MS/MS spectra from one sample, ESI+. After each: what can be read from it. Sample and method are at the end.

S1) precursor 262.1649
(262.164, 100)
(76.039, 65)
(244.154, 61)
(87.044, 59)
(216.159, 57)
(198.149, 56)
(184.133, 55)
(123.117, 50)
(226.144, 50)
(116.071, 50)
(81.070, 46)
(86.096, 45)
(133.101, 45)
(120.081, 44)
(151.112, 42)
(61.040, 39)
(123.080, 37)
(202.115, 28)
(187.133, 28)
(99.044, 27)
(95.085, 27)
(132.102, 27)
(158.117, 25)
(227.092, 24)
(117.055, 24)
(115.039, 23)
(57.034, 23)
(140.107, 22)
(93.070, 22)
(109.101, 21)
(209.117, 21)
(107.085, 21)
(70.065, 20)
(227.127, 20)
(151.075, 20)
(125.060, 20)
C12H24NO5+; most likely C12H23NO5 as [M+H]+. No structure assigned. Likely class: Carboxylic acids and derivatives. Confidence 0.95. Observed at 2.1 min.
Possible structures for C12H23NO5 [M+H]+ (probability): O=C(O)CNC(=O)CC(O)CCCCCCCO (in silico): 0.13; something else: 0.87
Peaks: 57.034 C3H5O+; 70.065 C4H8N+; 76.039 C2H6NO2+; 81.070 C6H9+; 86.096 C5H12N+; 87.044 C4H7O2+; 93.070 C7H9+; 95.085 C7H11+; 99.044 C5H7O2+; 107.085 C8H11+; 109.101 C8H13+; 115.039 C5H7O3+; 116.071 C5H10NO2+; 117.055 C5H9O3+; 120.081 C8H10N+; 123.080 C8H11O+; 123.117 C9H15+; 125.060 C7H9O2+; 132.102 C6H14NO2+; 133.101 C10H13+; 140.107 C8H14NO+; 151.075 C9H11O2+; 151.112 C10H15O+; 158.117 C8H16NO2+; 184.133 C10H18NO2+ (loss of C2H6O3); 187.133 C10H19O3+ (loss of C2H5NO2); 198.149 C11H20NO2+ (loss of CH2O2 + H2O); 209.117 C12H17O3+ (loss of 2 H2O + NH3); 216.159 C11H22NO3+ (loss of CH2O2); 226.144 C12H20NO3+ (loss of 2 H2O); 227.127 C12H19O4+ (loss of H2O + NH3); 244.154 C12H22NO4+ (loss of H2O); 262.164 precursor

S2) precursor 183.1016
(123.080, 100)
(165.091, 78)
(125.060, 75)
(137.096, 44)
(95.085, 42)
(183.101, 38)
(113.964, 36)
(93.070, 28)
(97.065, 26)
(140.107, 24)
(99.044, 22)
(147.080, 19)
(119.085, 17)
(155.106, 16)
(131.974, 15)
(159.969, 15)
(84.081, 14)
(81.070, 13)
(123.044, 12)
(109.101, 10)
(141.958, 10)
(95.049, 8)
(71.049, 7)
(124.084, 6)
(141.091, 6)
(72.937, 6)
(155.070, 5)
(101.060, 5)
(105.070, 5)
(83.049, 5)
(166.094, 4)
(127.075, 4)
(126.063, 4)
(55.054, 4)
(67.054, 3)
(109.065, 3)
Precursor ion composition C10H15O3+; no structure assigned. Observed at 1.9 min.
Peaks: 71.049 C4H7O+; 81.070 C6H9+; 83.049 C5H7O+; 93.070 C7H9+ (loss of C3H6O3); 95.049 C6H7O+ (loss of C4H8O2); 95.085 C7H11+ (loss of C3H4O3); 97.065 C6H9O+ (loss of C4H6O2); 99.044 C5H7O2+ (loss of C5H8O); 101.060 C5H9O2+ (loss of C5H6O); 105.070 C8H9+ (loss of C2H6O3); 109.101 C8H13+ (loss of C2H2O3); 119.085 C9H11+ (loss of CH2O2 + H2O); 123.044 C7H7O2+ (loss of C3H8O); 123.080 C8H11O+ (loss of C2H4O2); 125.060 C7H9O2+ (loss of C3H6O); 127.075 C7H11O2+ (loss of C3H4O); 137.096 C9H13O+ (loss of CH2O2); 141.091 C8H13O2+ (loss of C2H2O); 147.080 C10H11O+ (loss of 2 H2O); 155.070 C8H11O3+ (loss of C2H4); 155.106 C9H15O2+ (loss of CO); 165.091 C10H13O2+ (loss of H2O); 183.101 precursor

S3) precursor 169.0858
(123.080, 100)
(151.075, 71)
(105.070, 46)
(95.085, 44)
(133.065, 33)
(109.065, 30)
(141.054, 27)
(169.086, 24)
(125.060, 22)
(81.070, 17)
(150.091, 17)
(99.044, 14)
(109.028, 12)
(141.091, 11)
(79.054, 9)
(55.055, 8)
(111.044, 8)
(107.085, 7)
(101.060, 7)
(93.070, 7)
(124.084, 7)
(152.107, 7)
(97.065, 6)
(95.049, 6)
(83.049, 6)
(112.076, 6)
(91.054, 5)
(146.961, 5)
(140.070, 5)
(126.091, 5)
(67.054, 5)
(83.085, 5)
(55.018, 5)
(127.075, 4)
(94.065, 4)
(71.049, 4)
Composition C9H13O3+; not identified further. Confidence 1.00. Observed at 2.0 min.
Peaks: 55.018 C3H3O+; 55.055 C4H7+; 67.054 C5H7+; 71.049 C4H7O+ (loss of C5H6O2); 79.054 C6H7+ (loss of C3H6O3); 81.070 C6H9+ (loss of C3H4O3); 83.049 C5H7O+ (loss of C4H6O2); 83.085 C6H11+ (loss of C3H2O3); 91.054 C7H7+ (loss of C2H6O3); 93.070 C7H9+ (loss of C2H4O3); 95.049 C6H7O+ (loss of C3H6O2); 95.085 C7H11+ (loss of C2H2O3); 97.065 C6H9O+ (loss of C3H4O2); 99.044 C5H7O2+ (loss of C4H6O); 101.060 C5H9O2+ (loss of C4H4O); 105.070 C8H9+ (loss of CH2O2 + H2O); 107.085 C8H11+ (loss of CH2O3); 109.028 C6H5O2+ (loss of C3H8O); 109.065 C7H9O+ (loss of C2H4O2); 111.044 C6H7O2+ (loss of C3H6O); 123.080 C8H11O+ (loss of CH2O2); 125.060 C7H9O2+ (loss of C2H4O); 127.075 C7H11O2+ (loss of C2H2O); 133.065 C9H9O+ (loss of 2 H2O); 141.054 C7H9O3+ (loss of C2H4); 141.091 C8H13O2+ (loss of CO); 151.075 C9H11O2+ (loss of H2O); 169.086 precursor

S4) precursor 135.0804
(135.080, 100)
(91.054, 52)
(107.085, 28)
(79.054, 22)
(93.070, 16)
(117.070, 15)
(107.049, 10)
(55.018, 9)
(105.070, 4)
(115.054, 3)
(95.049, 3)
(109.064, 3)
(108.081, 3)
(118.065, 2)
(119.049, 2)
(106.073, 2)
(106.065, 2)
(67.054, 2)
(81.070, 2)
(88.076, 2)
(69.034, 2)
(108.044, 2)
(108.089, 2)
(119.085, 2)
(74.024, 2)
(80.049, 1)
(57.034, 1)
Composition C9H11O+; not identified further. Confidence 1.00. Observed at 2.0 min.
Peaks: 55.018 C3H3O+ (loss of C6H8); 79.054 C6H7+ (loss of C3H4O); 91.054 C7H7+ (loss of C2H4O); 93.070 C7H9+ (loss of C2H2O); 95.049 C6H7O+ (loss of C3H4); 105.070 C8H9+ (loss of CH2O); 107.049 C7H7O+ (loss of C2H4); 107.085 C8H11+ (loss of CO); 109.064 C7H9O+ (loss of C2H2); 117.070 C9H9+ (loss of H2O); 119.049 C8H7O+ (loss of CH4); 135.080 precursor

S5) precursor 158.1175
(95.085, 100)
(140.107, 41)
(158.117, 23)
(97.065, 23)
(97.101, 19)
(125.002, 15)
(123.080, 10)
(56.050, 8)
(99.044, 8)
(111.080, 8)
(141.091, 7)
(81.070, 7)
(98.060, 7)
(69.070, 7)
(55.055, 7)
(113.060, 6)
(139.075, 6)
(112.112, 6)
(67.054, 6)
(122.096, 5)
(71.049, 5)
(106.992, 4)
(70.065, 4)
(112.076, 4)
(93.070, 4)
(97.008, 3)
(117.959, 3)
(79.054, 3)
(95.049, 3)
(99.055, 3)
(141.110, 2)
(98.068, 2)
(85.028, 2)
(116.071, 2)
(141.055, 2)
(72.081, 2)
Composition C8H16NO2+; not identified further. Confidence 0.99. Observed at 2.1 min.
Peaks: 55.055 C4H7+; 56.050 C3H6N+; 67.054 C5H7+ (loss of C3H9NO2); 69.070 C5H9+ (loss of C3H7NO2); 70.065 C4H8N+ (loss of C4H8O2); 71.049 C4H7O+ (loss of C4H9NO); 81.070 C6H9+ (loss of C2H7NO2); 95.085 C7H11+ (loss of CH5NO2); 97.065 C6H9O+ (loss of C2H7NO); 97.101 C7H13+ (loss of CH3NO2); 98.060 C5H8NO+ (loss of C3H8O); 99.044 C5H7O2+ (loss of C3H9N); 111.080 C7H11O+ (loss of CH5NO); 112.112 C7H14N+ (loss of CH2O2); 113.060 C6H9O2+ (loss of C2H7N); 122.096 C8H12N+ (loss of 2 H2O); 123.080 C8H11O+ (loss of H2O + NH3); 140.107 C8H14NO+ (loss of H2O); 141.091 C8H13O2+ (loss of NH3); 158.117 precursor

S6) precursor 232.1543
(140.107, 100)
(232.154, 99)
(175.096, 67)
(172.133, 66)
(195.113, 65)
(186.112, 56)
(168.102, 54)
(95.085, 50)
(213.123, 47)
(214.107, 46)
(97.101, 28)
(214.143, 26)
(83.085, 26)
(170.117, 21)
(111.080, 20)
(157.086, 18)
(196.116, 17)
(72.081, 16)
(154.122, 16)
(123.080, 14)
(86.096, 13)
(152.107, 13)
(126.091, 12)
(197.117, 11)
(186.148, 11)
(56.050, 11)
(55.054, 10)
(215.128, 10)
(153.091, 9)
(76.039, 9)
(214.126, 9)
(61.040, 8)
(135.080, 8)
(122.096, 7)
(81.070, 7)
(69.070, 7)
Composition C11H22NO4+; not identified further. Confidence 0.99. Observed at 2.1 min.
Peaks: 55.054 C4H7+; 56.050 C3H6N+; 69.070 C5H9+; 72.081 C4H10N+; 76.039 C2H6NO2+; 81.070 C6H9+; 83.085 C6H11+; 86.096 C5H12N+; 95.085 C7H11+; 97.101 C7H13+; 111.080 C7H11O+; 122.096 C8H12N+; 123.080 C8H11O+; 126.091 C7H12NO+; 135.080 C9H11O+ (loss of C2H11NO3); 140.107 C8H14NO+ (loss of C3H8O3); 152.107 C9H14NO+ (loss of C2H8O3); 153.091 C9H13O2+ (loss of C2H9NO2); 154.122 C9H16NO+ (loss of C2H6O3); 157.086 C8H13O3+ (loss of C3H9NO); 168.102 C9H14NO2+ (loss of C2H8O2); 170.117 C9H16NO2+ (loss of C2H6O2); 172.133 C9H18NO2+ (loss of C2H4O2); 175.096 C8H15O4+ (loss of C3H7N); 186.112 C9H16NO3+ (loss of C2H6O); 186.148 C10H20NO2+ (loss of CH2O2); 197.117 C11H17O3+ (loss of H2O + NH3); 214.143 C11H20NO3+ (loss of H2O); 215.128 C11H19O4+ (loss of NH3); 232.154 precursor

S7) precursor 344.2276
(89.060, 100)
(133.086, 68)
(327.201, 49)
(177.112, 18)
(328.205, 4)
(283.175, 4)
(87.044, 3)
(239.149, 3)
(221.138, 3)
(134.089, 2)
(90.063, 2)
[M+NH4]+ of C14H30O8: heptaethylene glycol, OCCOCCOCCOCCOCCOCCOCCO. Likely class: Organooxygen compounds. Confidence 0.96. Observed at 2.0 min.
Possible structures for C14H30O8 [M+NH4]+ (probability): heptaethylene glycol, OCCOCCOCCOCCOCCOCCOCCO: 0.96; something else: 0.04
Peaks: 89.060 C4H9O2+ (piece *CCOCCO); 133.086 C6H13O3+ (piece *CCOCCOCCO); 177.112 C8H17O4+ (piece *CCOCCOCCOCCO); 327.201 C14H31O8+ (loss of NH3)

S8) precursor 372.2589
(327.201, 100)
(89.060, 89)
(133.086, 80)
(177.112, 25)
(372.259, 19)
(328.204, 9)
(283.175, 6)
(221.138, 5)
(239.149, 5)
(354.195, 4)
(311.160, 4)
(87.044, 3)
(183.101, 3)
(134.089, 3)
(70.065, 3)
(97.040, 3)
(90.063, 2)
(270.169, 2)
C16H38NO8+; most likely C16H34O8 as [M+NH4]+. No structure assigned. Likely class: Organooxygen compounds. Confidence 0.93. Observed at 2.0 min.
Possible structures for C16H34O8 [M+NH4]+ (probability): CCOCCOCCOCCOCCOCCOCCOCCO: 0.20; something else: 0.80
Peaks: 89.060 C4H9O2+; 133.086 C6H13O3+; 177.112 C8H17O4+; 239.149 C10H23O6+; 283.175 C12H27O7+ (loss of C4H11NO); 327.201 C14H31O8+ (loss of C2H7N); 372.259 precursor

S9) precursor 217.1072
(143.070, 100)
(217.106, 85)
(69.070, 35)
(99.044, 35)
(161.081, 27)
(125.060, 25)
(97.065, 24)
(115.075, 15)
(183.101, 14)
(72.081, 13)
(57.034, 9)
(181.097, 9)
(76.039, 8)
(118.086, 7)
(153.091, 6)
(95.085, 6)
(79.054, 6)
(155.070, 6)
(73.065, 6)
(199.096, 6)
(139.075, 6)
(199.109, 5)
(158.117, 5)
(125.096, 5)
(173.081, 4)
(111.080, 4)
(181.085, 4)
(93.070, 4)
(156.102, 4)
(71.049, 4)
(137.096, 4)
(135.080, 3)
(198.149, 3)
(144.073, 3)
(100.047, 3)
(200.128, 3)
Best ion formula, uncertain: C10H17O5+. Confidence 0.82. Observed at 2.0 min.
Peaks: 57.034 C3H5O+; 69.070 C5H9+; 73.065 C4H9O+; 79.054 C6H7+; 93.070 C7H9+; 95.085 C7H11+; 97.065 C6H9O+; 99.044 C5H7O2+; 111.080 C7H11O+; 115.075 C6H11O2+; 125.060 C7H9O2+ (loss of C3H8O3); 125.096 C8H13O+ (loss of C2H4O4); 139.075 C8H11O2+ (loss of C2H6O3); 143.070 C7H11O3+ (loss of C3H6O2); 153.091 C9H13O2+ (loss of CH2O2 + H2O); 155.070 C8H11O3+ (loss of C2H6O2); 161.081 C7H13O4+ (loss of C3H4O); 173.081 C8H13O4+ (loss of C2H4O); 181.085 C10H13O3+ (loss of 2 H2O); 199.096 C10H15O4+ (loss of H2O); 217.106 precursor

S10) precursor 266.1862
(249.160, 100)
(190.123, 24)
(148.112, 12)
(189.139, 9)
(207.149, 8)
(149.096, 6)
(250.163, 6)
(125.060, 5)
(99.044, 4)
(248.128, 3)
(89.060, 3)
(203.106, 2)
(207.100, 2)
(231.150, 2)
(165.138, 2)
C14H24N3O2+; most likely C14H20N2O2 as [M+NH4]+. No structure assigned. Confidence 0.97. Observed at 2.0 min.
Peaks: 99.044 C5H7O2+; 125.060 C7H9O2+; 148.112 C10H14N+; 149.096 C10H13O+; 189.139 C12H17N2+ (loss of C2H7NO2); 190.123 C12H16NO+ (loss of C2H8N2O); 207.149 C12H19N2O+ (loss of C2H5NO); 249.160 C14H21N2O2+ (loss of NH3)

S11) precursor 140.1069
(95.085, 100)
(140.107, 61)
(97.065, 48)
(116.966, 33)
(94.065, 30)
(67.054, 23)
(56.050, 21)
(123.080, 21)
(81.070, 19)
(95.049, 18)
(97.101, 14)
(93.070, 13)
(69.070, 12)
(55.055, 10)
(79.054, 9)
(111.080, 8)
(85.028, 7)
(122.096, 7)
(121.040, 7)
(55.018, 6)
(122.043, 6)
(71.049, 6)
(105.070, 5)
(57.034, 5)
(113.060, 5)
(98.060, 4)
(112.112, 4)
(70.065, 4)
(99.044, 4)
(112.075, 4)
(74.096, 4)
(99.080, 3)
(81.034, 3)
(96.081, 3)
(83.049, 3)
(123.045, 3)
Composition C8H14NO+; not identified further. Confidence 1.00. Observed at 2.1 min.
Peaks: 55.018 C3H3O+ (loss of C5H11N); 55.055 C4H7+ (loss of C4H7NO); 56.050 C3H6N+ (loss of C5H8O); 57.034 C3H5O+ (loss of C5H9N); 67.054 C5H7+ (loss of C3H7NO); 69.070 C5H9+ (loss of C3H5NO); 71.049 C4H7O+ (loss of C4H7N); 79.054 C6H7+ (loss of C2H7NO); 81.070 C6H9+ (loss of C2H5NO); 93.070 C7H9+ (loss of CH5NO); 94.065 C6H8N+ (loss of C2H6O); 95.049 C6H7O+ (loss of C2H7N); 95.085 C7H11+ (loss of CH3NO); 97.065 C6H9O+ (loss of C2H5N); 97.101 C7H13+ (loss of HNCO); 98.060 C5H8NO+ (loss of C3H6); 105.070 C8H9+ (loss of H2O + NH3); 111.080 C7H11O+ (loss of CH3N); 112.112 C7H14N+ (loss of CO); 122.096 C8H12N+ (loss of H2O); 123.080 C8H11O+ (loss of NH3); 140.107 precursor

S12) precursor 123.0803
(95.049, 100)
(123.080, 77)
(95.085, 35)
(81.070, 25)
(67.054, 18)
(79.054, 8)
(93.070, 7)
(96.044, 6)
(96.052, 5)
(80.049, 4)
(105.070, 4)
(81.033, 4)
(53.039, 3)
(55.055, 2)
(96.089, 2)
Composition C8H11O+; not identified further. Confidence 1.00. Observed at 2.0 min.
Peaks: 67.054 C5H7+ (loss of C3H4O); 79.054 C6H7+ (loss of C2H4O); 81.070 C6H9+ (loss of C2H2O); 93.070 C7H9+ (loss of CH2O); 95.049 C6H7O+ (loss of C2H4); 95.085 C7H11+ (loss of CO); 105.070 C8H9+ (loss of H2O); 123.080 precursor

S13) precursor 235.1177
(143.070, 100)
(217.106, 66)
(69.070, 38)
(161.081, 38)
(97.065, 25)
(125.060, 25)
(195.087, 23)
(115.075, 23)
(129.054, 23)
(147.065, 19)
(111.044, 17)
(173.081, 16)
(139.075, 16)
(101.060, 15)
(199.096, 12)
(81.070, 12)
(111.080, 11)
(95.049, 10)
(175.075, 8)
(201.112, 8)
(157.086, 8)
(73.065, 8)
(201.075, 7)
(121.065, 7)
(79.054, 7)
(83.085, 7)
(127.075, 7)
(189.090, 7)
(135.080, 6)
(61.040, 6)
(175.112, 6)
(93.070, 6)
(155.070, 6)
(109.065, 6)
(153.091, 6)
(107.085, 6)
C10H19O6+; most likely C10H18O6 as [M+H]+. No structure assigned. Confidence 0.97. Observed at 1.9 min.
Possible structures for C10H18O6 [M+H]+ (probability): 7-(2,3-dihydroxypropoxy)-7-oxoheptanoic acid, O=C(O)CCCCCC(=O)OCC(O)CO (in silico): 0.11; O=C(O)CCCCCC(=O)OC(CO)CO (in silico): 0.03; something else: 0.86
Peaks: 69.070 C5H9+; 73.065 C4H9O+; 79.054 C6H7+; 81.070 C6H9+; 83.085 C6H11+; 93.070 C7H9+; 95.049 C6H7O+; 97.065 C6H9O+; 101.060 C5H9O2+; 107.085 C8H11+; 109.065 C7H9O+; 111.044 C6H7O2+; 111.080 C7H11O+; 115.075 C6H11O2+; 121.065 C8H9O+; 125.060 C7H9O2+; 127.075 C7H11O2+; 129.054 C6H9O3+; 135.080 C9H11O+; 139.075 C8H11O2+ (loss of C2H8O4); 143.070 C7H11O3+ (loss of C3H8O3); 147.065 C6H11O4+ (loss of C4H8O2); 153.091 C9H13O2+ (loss of CH6O4); 155.070 C8H11O3+ (loss of C2H8O3); 157.086 C8H13O3+ (loss of C2H6O3); 161.081 C7H13O4+ (loss of C3H6O2); 173.081 C8H13O4+ (loss of C2H6O2); 199.096 C10H15O4+ (loss of 2 H2O); 201.075 C9H13O5+ (loss of CH6O); 217.106 C10H17O5+ (loss of H2O)

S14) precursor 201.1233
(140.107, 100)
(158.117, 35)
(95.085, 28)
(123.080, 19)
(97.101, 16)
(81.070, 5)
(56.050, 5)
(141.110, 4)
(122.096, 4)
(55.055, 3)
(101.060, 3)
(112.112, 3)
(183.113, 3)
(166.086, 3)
Composition C9H17N2O3+; not identified further. Confidence 1.00. Observed at 1.9 min.
Peaks: 56.050 C3H6N+; 81.070 C6H9+; 95.085 C7H11+; 97.101 C7H13+; 123.080 C8H11O+ (loss of CH6N2O2); 140.107 C8H14NO+ (loss of CH3NO2); 158.117 C8H16NO2+ (loss of HNCO)

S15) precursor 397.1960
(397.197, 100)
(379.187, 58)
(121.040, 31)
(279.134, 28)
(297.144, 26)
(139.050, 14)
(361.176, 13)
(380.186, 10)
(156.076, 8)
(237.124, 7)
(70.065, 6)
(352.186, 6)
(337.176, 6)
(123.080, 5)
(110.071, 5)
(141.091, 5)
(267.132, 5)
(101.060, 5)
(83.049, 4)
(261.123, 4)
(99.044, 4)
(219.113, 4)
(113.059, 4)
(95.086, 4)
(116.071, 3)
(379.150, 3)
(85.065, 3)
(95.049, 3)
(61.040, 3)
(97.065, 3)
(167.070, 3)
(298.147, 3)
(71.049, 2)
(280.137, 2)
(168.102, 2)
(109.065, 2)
Best formula C19H28N2O7 as [M+H]+; not identified further. Observed at 1.9 min.
Peaks: 70.065 C4H8N+; 71.049 C4H7O+; 83.049 C5H7O+; 85.065 C5H9O+; 95.049 C6H7O+; 95.086 C7H11+; 97.065 C6H9O+; 99.044 C5H7O2+; 101.060 C5H9O2+; 109.065 C7H9O+; 113.059 C6H9O2+; 116.071 C5H10NO2+; 121.040 C6H5N2O+; 123.080 C8H11O+; 139.050 C6H7N2O2+; 141.091 C8H13O2+; 167.070 C9H11O3+; 168.102 C9H14NO2+; 219.113 C12H15N2O2+; 237.124 C12H17N2O3+; 261.123 C14H17N2O3+; 279.134 C14H19N2O4+; 297.144 C14H21N2O5+; 337.176 C17H25N2O5+ (loss of C2H4O2); 361.176 C19H25N2O5+ (loss of 2 H2O); 379.187 C19H27N2O6+ (loss of H2O); 397.197 precursor

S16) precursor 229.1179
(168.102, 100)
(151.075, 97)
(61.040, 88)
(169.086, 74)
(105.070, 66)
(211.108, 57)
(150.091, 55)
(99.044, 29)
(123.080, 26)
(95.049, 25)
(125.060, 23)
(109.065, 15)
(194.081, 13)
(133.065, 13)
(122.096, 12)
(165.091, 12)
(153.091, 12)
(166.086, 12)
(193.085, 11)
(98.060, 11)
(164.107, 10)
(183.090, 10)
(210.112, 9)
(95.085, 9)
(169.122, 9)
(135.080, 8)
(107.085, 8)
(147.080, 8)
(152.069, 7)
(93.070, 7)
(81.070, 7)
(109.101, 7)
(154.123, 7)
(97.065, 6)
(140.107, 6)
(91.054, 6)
C10H17N2O4+; most likely C10H16N2O4 as [M+H]+. No structure assigned. Confidence 0.86. Observed at 2.0 min.
Peaks: 81.070 C6H9+; 91.054 C7H7+; 93.070 C7H9+; 95.049 C6H7O+; 95.085 C7H11+; 97.065 C6H9O+; 98.060 C5H8NO+; 99.044 C5H7O2+; 105.070 C8H9+; 107.085 C8H11+; 109.065 C7H9O+; 109.101 C8H13+; 122.096 C8H12N+; 123.080 C8H11O+; 125.060 C7H9O2+; 133.065 C9H9O+ (loss of CH8N2O3); 135.080 C9H11O+ (loss of CH6N2O3); 140.107 C8H14NO+ (loss of C2H3NO3); 150.091 C9H12NO+ (loss of CH5NO3); 151.075 C9H11O2+ (loss of CH6N2O2); 153.091 C9H13O2+ (loss of CH4N2O2); 154.123 C9H16NO+ (loss of CHNO3); 166.086 C9H12NO2+ (loss of CH5NO2); 168.102 C9H14NO2+ (loss of CH3NO2); 169.086 C9H13O3+ (loss of CH4N2O); 183.090 C9H13NO3+•; 194.081 C10H12NO3+ (loss of H2O + NH3); 211.108 C10H15N2O3+ (loss of H2O)

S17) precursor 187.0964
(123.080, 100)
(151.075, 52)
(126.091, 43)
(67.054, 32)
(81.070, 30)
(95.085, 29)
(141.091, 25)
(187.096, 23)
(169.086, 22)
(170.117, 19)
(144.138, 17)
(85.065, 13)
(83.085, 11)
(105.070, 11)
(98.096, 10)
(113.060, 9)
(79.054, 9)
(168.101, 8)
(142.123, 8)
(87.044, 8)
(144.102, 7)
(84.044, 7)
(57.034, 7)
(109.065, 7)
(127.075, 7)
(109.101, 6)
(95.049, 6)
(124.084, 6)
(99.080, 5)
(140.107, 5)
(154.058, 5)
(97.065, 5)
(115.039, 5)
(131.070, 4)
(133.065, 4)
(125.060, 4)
C9H15O4+; most likely C9H14O4 as [M+H]+. No structure assigned. Confidence 0.94. Observed at 2.0 min.
Peaks: 57.034 C3H5O+; 67.054 C5H7+; 79.054 C6H7+; 81.070 C6H9+; 83.085 C6H11+; 85.065 C5H9O+; 87.044 C4H7O2+; 95.049 C6H7O+ (loss of C3H8O3); 95.085 C7H11+ (loss of C2H4O4); 97.065 C6H9O+ (loss of C3H6O3); 99.080 C6H11O+ (loss of C3H4O3); 105.070 C8H9+ (loss of CH6O4); 109.065 C7H9O+ (loss of C2H6O3); 109.101 C8H13+ (loss of CH2O4); 113.060 C6H9O2+ (loss of C3H6O2); 115.039 C5H7O3+ (loss of C4H8O); 123.080 C8H11O+ (loss of CH2O2 + H2O); 125.060 C7H9O2+ (loss of C2H6O2); 127.075 C7H11O2+ (loss of C2H4O2); 131.070 C6H11O3+ (loss of C3H4O); 133.065 C9H9O+ (loss of 3 H2O); 141.091 C8H13O2+ (loss of CH2O2); 151.075 C9H11O2+ (loss of 2 H2O); 169.086 C9H13O3+ (loss of H2O); 187.096 precursor

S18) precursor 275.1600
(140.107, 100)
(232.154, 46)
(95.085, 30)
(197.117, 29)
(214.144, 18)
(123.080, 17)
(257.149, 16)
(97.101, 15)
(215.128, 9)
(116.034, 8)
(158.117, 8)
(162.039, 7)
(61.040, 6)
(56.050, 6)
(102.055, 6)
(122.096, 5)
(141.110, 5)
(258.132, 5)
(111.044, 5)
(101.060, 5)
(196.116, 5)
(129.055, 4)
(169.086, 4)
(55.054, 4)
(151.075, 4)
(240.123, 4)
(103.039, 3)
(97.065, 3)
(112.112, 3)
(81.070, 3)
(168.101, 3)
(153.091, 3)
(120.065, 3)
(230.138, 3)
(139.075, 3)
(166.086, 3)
C12H23N2O5+; most likely C12H22N2O5 as [M+H]+. No structure assigned. Confidence 0.95. Observed at 2.0 min.
Peaks: 56.050 C3H6N+; 95.085 C7H11+; 97.101 C7H13+; 101.060 C5H9O2+; 102.055 C4H8NO2+; 111.044 C6H7O2+; 116.034 C4H6NO3+; 122.096 C8H12N+; 123.080 C8H11O+; 129.055 C6H9O3+; 140.107 C8H14NO+; 158.117 C8H16NO2+; 162.039 C5H8NO5+; 197.117 C11H17O3+ (loss of CH6N2O2); 214.144 C11H20NO3+ (loss of CH3NO2); 215.128 C11H19O4+ (loss of CH4N2O); 232.154 C11H22NO4+ (loss of HNCO); 257.149 C12H21N2O4+ (loss of H2O)

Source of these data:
Source given for the study: built environment
Instrument: Q Exactive
Preparation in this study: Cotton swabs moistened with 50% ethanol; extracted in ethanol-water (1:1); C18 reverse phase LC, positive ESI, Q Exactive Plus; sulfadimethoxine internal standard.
Material: metal surface swab
Method: C18 positive ESI Q Exactive Plus
Extract: 50% ethanol
Surface location: door_handle_lab
Setting: research building
Project: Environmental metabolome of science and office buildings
Keywords: built environment
